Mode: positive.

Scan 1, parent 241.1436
93.0699:20[C7H9+] 95.0856:43[C7H11+] 97.0648:25[C6H9O+] 99.0442:34[C5H7O2+] 107.0856:76[C8H11+] 113.0598:36[C6H9O2+] 119.0856:29[C9H11+] 121.1012:39 123.0805:34 125.0962:100[C8H13O+] 135.0803:23[C9H11O+] 135.1169:72[C10H15+] 137.0962:38 139.0755:30[C8H11O2+] 149.0962:34[C10H13O+] 159.1170:33 163.1119:25[C11H15O+] 177.1273:42[C12H17O+] 183.1018:57[C10H15O3+] 195.1380:34[C12H19O2+] 205.1221:38[C13H17O2+] 223.1329:64[C13H19O3+]
Identity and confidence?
Composition C13H21O4+; not identified further. Eluted at 3.9 min.

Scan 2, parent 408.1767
86.0966:21[C5H12N+] 97.0651:4[C6H9O+] 115.0756:8[C6H11O2+] 120.0809:100[C8H10N+] 148.0607:9[C5H10NO4+] 199.1806:13 227.1752:4 295.1294:14[C14H19N2O5+]
Identity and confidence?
Likely formula C19H25N3O7 ([M+H]+, ion C19H26N3O7+). Likely class: Polypeptides. Eluted at 4.0 min.
Ranked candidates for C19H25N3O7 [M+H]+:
  CC(=O)NC(C)C(=O)NC(Cc1ccccc1)C(=O)NC(CCC(=O)O)C(=O)O (in silico): 0.18
  none of these: 0.82

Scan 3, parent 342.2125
87.0442:100[C4H7O2+] 89.0599:13[C4H9O2+] 133.0861:11 183.1491:4 208.1196:6 210.1250:3 229.1548:11 250.1302:14 252.1351:4 282.1472:3 324.1683:6 325.1872:6
What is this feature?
Likely formula C14H28O8 ([M+NH4]+, ion C14H32NO8+). Eluted at 3.9 min.
Ranked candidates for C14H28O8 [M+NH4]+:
  formylmethyl hexaethylene glycol, O=CCOCCOCCOCCOCCOCCOCCO: 0.10
  CC(=O)OCCOCCOCCOCCOCCOCCO (in silico): 0.03
  none of these: 0.87

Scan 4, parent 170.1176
79.0545:40[C6H7+] 80.0578:10 81.0700:20[C6H9+] 82.0733:18 83.0856:43[C6H11+] 86.0602:11[C4H8NO+] 93.0700:18[C7H9+] 97.1013:87[C7H13+] 100.1121:15[C6H14N+] 107.0856:86[C8H11+] 109.0649:15[C7H9O+] 109.1013:12[C8H13+] 110.0683:38 124.0840:16 124.1123:47[C8H14N+] 125.0962:100[C8H13O+] 135.0806:32[C9H11O+] 138.0633:22 142.1227:29[C8H16NO+] 152.1065:22[C9H14NO+] 153.0910:21[C9H13O2+] 170.1176:91[precursor]
What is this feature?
Composition C9H16NO2+; not identified further. Eluted at 4.0 min.

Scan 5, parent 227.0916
149.0598:14[C9H9O2+] 167.0705:100[C9H11O3+] 177.0548:48[C10H9O3+] 181.0860:4 195.0653:6[C10H11O4+] 209.0811:4[C11H13O4+] 227.0916:10[precursor]
What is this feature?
Composition C11H15O5+; not identified further. Eluted at 4.0 min.

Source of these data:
Organism or sample type: Pseudo-nitzschia cuspidata
MS platform: Q Exactive
Sample: method: Q Exactive; treatment: jasmonic acid
Title: 220420 PcuspJA EnvMetabOrbi
